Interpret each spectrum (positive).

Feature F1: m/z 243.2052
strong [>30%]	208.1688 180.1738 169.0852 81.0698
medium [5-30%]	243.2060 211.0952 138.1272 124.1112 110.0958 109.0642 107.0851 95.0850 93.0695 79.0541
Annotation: Composition C13H27N2O2+; not identified further. Confidence 0.92. Observed at 7.8 min.
Peaks:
m/z 79.0541 C6H7+
m/z 81.0698 C6H9+
m/z 93.0695 C7H9+
m/z 95.0850 C7H11+
m/z 107.0851 C8H11+
m/z 109.0642 C7H9O+
m/z 110.0958 C7H12N+
m/z 124.1112 C8H14N+
m/z 138.1272 C9H16N+
m/z 180.1738 C12H22N+ (CH5NO2 lost)
m/z 208.1688 C13H22NO+ (H2O + NH3 lost)
m/z 243.2060 C13H27N2O2+ (precursor)
Chance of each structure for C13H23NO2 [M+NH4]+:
12-cyanododecanoic acid, N#CCCCCCCCCCCCC(=O)O, p=32%
other, p=68%

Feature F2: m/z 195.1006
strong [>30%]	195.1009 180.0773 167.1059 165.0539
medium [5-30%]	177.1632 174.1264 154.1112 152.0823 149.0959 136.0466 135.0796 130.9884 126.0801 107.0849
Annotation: Composition C11H15O3+; not identified further. Confidence 1.00. Observed at 8.1 min.
Peaks:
m/z 107.0849 C8H11+ (C3H4O3 lost)
m/z 135.0796 C9H11O+ (C2H4O2 lost)
m/z 149.0959 C10H13O+ (CH2O2 lost)
m/z 165.0539 C9H9O3+ (C2H6 lost)
m/z 167.1059 C10H15O2+ (CO lost)
m/z 180.0773 C10H12O3+•
m/z 195.1009 C11H15O3+ (precursor)

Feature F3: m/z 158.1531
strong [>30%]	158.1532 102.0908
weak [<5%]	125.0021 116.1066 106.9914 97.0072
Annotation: Likely formula C9H19NO ([M+H]+, ion C9H20NO+). Confidence 0.93. Observed at 8.1 min.
Peaks:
m/z 102.0908 C5H12NO+ (C4H8 lost)
m/z 158.1532 C9H20NO+ (precursor)

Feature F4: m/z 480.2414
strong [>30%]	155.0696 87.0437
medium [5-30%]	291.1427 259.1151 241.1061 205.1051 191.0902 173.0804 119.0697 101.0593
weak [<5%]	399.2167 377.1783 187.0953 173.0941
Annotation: Likely formula C21H34O11 ([M+NH4]+, ion C21H38NO11+). Likely class: Carboxylic acids and derivatives. Confidence 0.98. Observed at 8.5 min.
Peaks:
m/z 87.0437 C4H7O2+
m/z 101.0593 C5H9O2+
m/z 119.0697 C5H11O3+
m/z 155.0696 C8H11O3+
m/z 173.0804 C8H13O4+
m/z 187.0953 C9H15O4+
m/z 191.0902 C8H15O5+
m/z 241.1061 C12H17O5+
m/z 291.1427 C13H23O7+
Chance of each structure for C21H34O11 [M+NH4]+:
COC(=O)CC(C)OC(=O)CC(C)OC(=O)CC(C)OC(=O)CC(C)OC(=O)CC(C)O (in silico), p=18%
other, p=82%

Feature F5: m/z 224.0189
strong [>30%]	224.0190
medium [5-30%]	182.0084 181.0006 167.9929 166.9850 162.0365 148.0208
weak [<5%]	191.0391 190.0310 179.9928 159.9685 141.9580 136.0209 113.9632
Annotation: Composition C10H10NOS2+; not identified further. Likely class: Benzothiazoles. Confidence 1.00. Observed at 8.5 min.
Peaks:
m/z 136.0209 C7H6NS+ (C3H4OS lost)
m/z 148.0208 C8H6NS+ (C2H4OS lost)
m/z 162.0365 C9H8NS+ (CH2OS lost)
m/z 166.9850 C7H5NS2+•
m/z 167.9929 C7H6NS2+ (C3H4O lost)
m/z 179.9928 C8H6NS2+ (C2H4O lost)
m/z 181.0006 C8H7NS2+•
m/z 182.0084 C8H8NS2+ (C2H2O lost)
m/z 190.0310 C10H8NOS+ (H2S lost)
m/z 191.0391 C10H9NOS+•
m/z 224.0190 C10H10NOS2+ (precursor)

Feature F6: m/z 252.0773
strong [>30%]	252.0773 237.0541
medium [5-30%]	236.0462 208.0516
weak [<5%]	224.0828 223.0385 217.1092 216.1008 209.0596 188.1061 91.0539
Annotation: Likely formula C13H14ClNO2 ([M+H]+, ion C13H15ClNO2+). Confidence 0.92. Observed at 8.6 min.
Peaks:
m/z 91.0539 C7H7+
m/z 208.0516 C11H11ClNO+ (C2H4O lost)
m/z 216.1008 C13H14NO2+ (HCl lost)
m/z 236.0462 C12H11ClNO2+ (CH4 lost)
m/z 237.0541 C12H12ClNO2+•
m/z 252.0773 C13H15ClNO2+ (precursor)

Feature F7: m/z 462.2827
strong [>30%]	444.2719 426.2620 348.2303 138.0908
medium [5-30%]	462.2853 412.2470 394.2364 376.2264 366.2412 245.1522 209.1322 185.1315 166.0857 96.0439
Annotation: Composition C26H40NO6+; not identified further. Confidence 1.00. Observed at 8.6 min.
Peaks:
m/z 96.0439 C5H6NO+
m/z 138.0908 C8H12NO+
m/z 166.0857 C9H12NO2+
m/z 185.1315 C14H17+
m/z 209.1322 C16H17+
m/z 245.1522 C16H21O2+
m/z 348.2303 C24H30NO+
m/z 366.2412 C24H32NO2+ (C2H8O4 lost)
m/z 376.2264 C25H30NO2+ (CH10O4 lost)
m/z 394.2364 C25H32NO3+ (CH8O3 lost)
m/z 412.2470 C25H34NO4+ (CH6O2 lost)
m/z 426.2620 C26H36NO4+ (2 H2O lost)
m/z 444.2719 C26H38NO5+ (H2O lost)
m/z 462.2853 C26H40NO6+ (precursor)

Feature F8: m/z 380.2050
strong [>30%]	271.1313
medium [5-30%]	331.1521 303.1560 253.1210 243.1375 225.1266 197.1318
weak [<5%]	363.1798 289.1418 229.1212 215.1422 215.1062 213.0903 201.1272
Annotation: Likely formula C20H26O6 ([M+NH4]+, ion C20H30NO6+). Confidence 0.99. Observed at 8.7 min.
Peaks:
m/z 197.1318 C15H17+
m/z 215.1422 C15H19O+
m/z 229.1212 C15H17O2+
m/z 243.1375 C16H19O2+
m/z 253.1210 C17H17O2+
m/z 271.1313 C17H19O3+
m/z 331.1521 C19H23O5+ (CH7NO lost)
Chance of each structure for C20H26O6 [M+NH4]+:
Norcembrene 5, C=C(C)C1CC=C(C(=O)OC)CC(=O)CC2(C)CC(=O)C(CC(=O)C1)O2, p=6%
COC12CC(COC(C)=O)=CC3CC(=O)CC(C)C3(O)C1C=C(C)C2=O, p=5%
Scabrolide C, C=C(C)C1CC(=O)CC2OC(C)(CC2=O)CC2C=C(C(=O)O2)C(OC)C1, p=4%
other, p=85%

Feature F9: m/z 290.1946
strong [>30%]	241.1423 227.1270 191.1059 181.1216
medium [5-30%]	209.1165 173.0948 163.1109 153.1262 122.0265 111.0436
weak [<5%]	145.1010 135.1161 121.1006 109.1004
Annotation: Likely formula C14H24O5 ([M+NH4]+, ion C14H28NO5+). Confidence 1.00. Observed at 9.1 min.
Peaks:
m/z 109.1004 C8H13+
m/z 111.0436 C6H7O2+
m/z 135.1161 C10H15+
m/z 145.1010 C11H13+
m/z 153.1262 C10H17O+
m/z 163.1109 C11H15O+
m/z 173.0948 C12H13O+
m/z 181.1216 C11H17O2+
m/z 191.1059 C12H15O2+ (C2H13NO3 lost)
m/z 209.1165 C12H17O3+ (C2H11NO2 lost)
m/z 227.1270 C12H19O4+ (C2H9NO lost)
m/z 241.1423 C13H21O4+ (CH7NO lost)

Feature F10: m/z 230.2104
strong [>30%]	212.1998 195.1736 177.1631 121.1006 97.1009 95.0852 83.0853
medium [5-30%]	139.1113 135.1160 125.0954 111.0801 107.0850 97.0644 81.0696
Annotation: Composition C13H28NO2+; not identified further. Likely class: Fatty Acyls. Confidence 0.99. Observed at 9.2 min.
Peaks:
m/z 81.0696 C6H9+
m/z 83.0853 C6H11+
m/z 95.0852 C7H11+
m/z 97.0644 C6H9O+
m/z 97.1009 C7H13+
m/z 107.0850 C8H11+
m/z 111.0801 C7H11O+
m/z 121.1006 C9H13+
m/z 125.0954 C8H13O+
m/z 135.1160 C10H15+ (C3H13NO2 lost)
m/z 177.1631 C13H21+ (2 H2O + NH3 lost)
m/z 195.1736 C13H23O+ (H2O + NH3 lost)
m/z 212.1998 C13H26NO+ (H2O lost)

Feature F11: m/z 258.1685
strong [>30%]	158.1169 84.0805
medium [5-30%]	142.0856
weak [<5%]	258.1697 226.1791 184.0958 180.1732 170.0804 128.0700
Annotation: Likely formula C13H23NO4 ([M+H]+, ion C13H24NO4+). Confidence 0.98. Observed at 9.3 min.
Peaks:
m/z 84.0805 C5H10N+
m/z 142.0856 C7H12NO2+
m/z 158.1169 C8H16NO2+
m/z 258.1697 C13H24NO4+ (precursor)

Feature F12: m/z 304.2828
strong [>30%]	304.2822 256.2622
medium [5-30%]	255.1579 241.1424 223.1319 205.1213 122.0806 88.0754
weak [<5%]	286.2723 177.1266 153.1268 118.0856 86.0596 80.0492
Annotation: Composition C17H38NO3+; not identified further. Confidence 0.95. Observed at 9.5 min.
Peaks:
m/z 88.0754 C4H10NO+
m/z 118.0856 C5H12NO2+
m/z 122.0806 C4H12NO3+
m/z 153.1268 C10H17O+
m/z 256.2622 C16H34NO+ (CH4O2 lost)
m/z 286.2723 C17H36NO2+ (H2O lost)
m/z 304.2822 C17H38NO3+ (precursor)
Chance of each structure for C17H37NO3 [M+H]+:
N,N-bis(2-hydroxyethyl)tridecan-1-amine oxide, CCCCCCCCCCCCC[N+]([O-])(CCO)CCO, p=39%
other, p=61%

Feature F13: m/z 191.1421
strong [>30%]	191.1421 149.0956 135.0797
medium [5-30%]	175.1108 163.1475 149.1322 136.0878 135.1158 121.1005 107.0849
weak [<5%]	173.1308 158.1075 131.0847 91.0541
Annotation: Composition C13H19O+; not identified further. Confidence 0.99. Observed at 9.5 min.
Peaks:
m/z 91.0541 C7H7+
m/z 107.0849 C8H11+ (C5H8O lost)
m/z 121.1005 C9H13+ (C4H6O lost)
m/z 131.0847 C10H11+ (C3H8O lost)
m/z 135.0797 C9H11O+ (C4H8 lost)
m/z 135.1158 C10H15+ (C3H4O lost)
m/z 149.0956 C10H13O+ (C3H6 lost)
m/z 149.1322 C11H17+ (C2H2O lost)
m/z 163.1475 C12H19+ (CO lost)
m/z 173.1308 C13H17+ (H2O lost)
m/z 175.1108 C12H15O+ (CH4 lost)
m/z 191.1421 C13H19O+ (precursor)

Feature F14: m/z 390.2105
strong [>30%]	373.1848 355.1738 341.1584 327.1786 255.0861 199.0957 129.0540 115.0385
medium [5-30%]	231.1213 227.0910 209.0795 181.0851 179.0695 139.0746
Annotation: Ion formula probably C18H32NO8+. Confidence 0.89. Observed at 9.6 min.
Peaks:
m/z 115.0385 C5H7O3+
m/z 129.0540 C6H9O3+
m/z 139.0746 C8H11O2+
m/z 179.0695 C10H11O3+
m/z 181.0851 C10H13O3+
m/z 199.0957 C10H15O4+
m/z 209.0795 C11H13O4+
m/z 227.0910 C11H15O5+
m/z 231.1213 C11H19O5+
m/z 327.1786 C17H27O6+ (CH5NO2 lost)
m/z 341.1584 C17H25O7+ (CH7NO lost)
m/z 355.1738 C18H27O7+ (H2O + NH3 lost)
m/z 373.1848 C18H29O8+ (NH3 lost)

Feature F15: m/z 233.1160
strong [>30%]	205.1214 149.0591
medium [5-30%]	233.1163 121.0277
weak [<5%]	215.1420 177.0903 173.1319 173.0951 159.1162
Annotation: Composition C14H17O3+; not identified further. Likely class: Organooxygen compounds. Confidence 1.00. Observed at 9.6 min.
Peaks:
m/z 121.0277 C7H5O2+
m/z 149.0591 C9H9O2+ (C5H8O lost)
m/z 177.0903 C11H13O2+ (C3H4O lost)
m/z 205.1214 C13H17O2+ (CO lost)
m/z 233.1163 C14H17O3+ (precursor)

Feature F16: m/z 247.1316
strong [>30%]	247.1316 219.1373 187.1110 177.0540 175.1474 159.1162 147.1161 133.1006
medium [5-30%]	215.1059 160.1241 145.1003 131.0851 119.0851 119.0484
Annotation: Composition C15H19O3+; not identified further. Confidence 0.99. Observed at 9.7 min.
Peaks:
m/z 119.0484 C8H7O+
m/z 119.0851 C9H11+
m/z 131.0851 C10H11+
m/z 133.1006 C10H13+
m/z 145.1003 C11H13+
m/z 147.1161 C11H15+
m/z 159.1162 C12H15+ (C3H4O3 lost)
m/z 160.1241 C12H16+•
m/z 175.1474 C13H19+ (C2O3 lost)
m/z 177.0540 C10H9O3+ (C5H10 lost)
m/z 187.1110 C13H15O+ (C2H4O2 lost)
m/z 215.1059 C14H15O2+ (CH4O lost)
m/z 219.1373 C14H19O2+ (CO lost)
m/z 247.1316 C15H19O3+ (precursor)

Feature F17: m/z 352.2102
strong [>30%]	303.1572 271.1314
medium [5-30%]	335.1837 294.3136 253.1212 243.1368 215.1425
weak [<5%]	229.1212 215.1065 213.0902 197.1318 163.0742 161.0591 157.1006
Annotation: Composition C19H30NO5+; not identified further. Confidence 0.99. Observed at 9.8 min.
Peaks:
m/z 215.1425 C15H19O+
m/z 243.1368 C16H19O2+
m/z 253.1212 C17H17O2+ (C2H13NO3 lost)
m/z 271.1314 C17H19O3+ (C2H11NO2 lost)
m/z 303.1572 C18H23O4+ (CH7NO lost)
m/z 335.1837 C19H27O5+ (NH3 lost)

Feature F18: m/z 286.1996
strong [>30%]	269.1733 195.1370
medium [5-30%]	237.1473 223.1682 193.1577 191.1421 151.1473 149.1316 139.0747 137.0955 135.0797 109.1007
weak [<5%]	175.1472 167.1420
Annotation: Composition C15H28NO4+; not identified further. Confidence 1.00. Observed at 9.8 min.
Peaks:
m/z 109.1007 C8H13+
m/z 135.0797 C9H11O+
m/z 137.0955 C9H13O+
m/z 139.0747 C8H11O2+
m/z 149.1316 C11H17+
m/z 151.1473 C11H19+
m/z 191.1421 C13H19O+ (C2H9NO3 lost)
m/z 193.1577 C13H21O+ (C2H7NO3 lost)
m/z 195.1370 C12H19O2+ (C3H9NO2 lost)
m/z 223.1682 C14H23O2+ (CH5NO2 lost)
m/z 237.1473 C14H21O3+ (CH7NO lost)
m/z 269.1733 C15H25O4+ (NH3 lost)

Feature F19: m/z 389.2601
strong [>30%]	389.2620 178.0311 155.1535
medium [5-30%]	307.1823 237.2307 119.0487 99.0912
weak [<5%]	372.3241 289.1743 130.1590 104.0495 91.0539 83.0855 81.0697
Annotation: C23H37N2OS+ fits the precursor and fragments; [M+H]+ of C23H36N2OS. Structure not assigned. Observed at 9.8 min.
Peaks:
m/z 99.0912 C5H11N2+
m/z 119.0487 C8H7O+
m/z 155.1535 C9H19N2+
m/z 178.0311 C9H8NOS+
m/z 237.2307 C15H29N2+
m/z 307.1823 C17H27N2OS+ (C6H10 lost)
m/z 389.2620 C23H37N2OS+ (precursor)

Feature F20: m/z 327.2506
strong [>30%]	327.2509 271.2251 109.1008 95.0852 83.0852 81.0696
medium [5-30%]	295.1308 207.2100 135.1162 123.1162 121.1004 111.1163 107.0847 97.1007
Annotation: Composition C19H35O4+; not identified further. Confidence 0.99. Observed at 9.9 min.
Peaks:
m/z 81.0696 C6H9+
m/z 83.0852 C6H11+
m/z 95.0852 C7H11+
m/z 97.1007 C7H13+
m/z 107.0847 C8H11+
m/z 109.1008 C8H13+
m/z 111.1163 C8H15+
m/z 121.1004 C9H13+
m/z 123.1162 C9H15+
m/z 135.1162 C10H15+
m/z 207.2100 C15H27+
m/z 271.2251 C16H31O3+ (C3H4O lost)
m/z 327.2509 C19H35O4+ (precursor)

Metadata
Source given for the study: environmental samples
Instrument: Q Exactive
Material: soil dissolved organic matter
Method: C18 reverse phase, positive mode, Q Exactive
Setting: Amazon rain-forest soil
Extract: solid phase extraction (PPL), methanol
Study: Soil DOM
MassIVE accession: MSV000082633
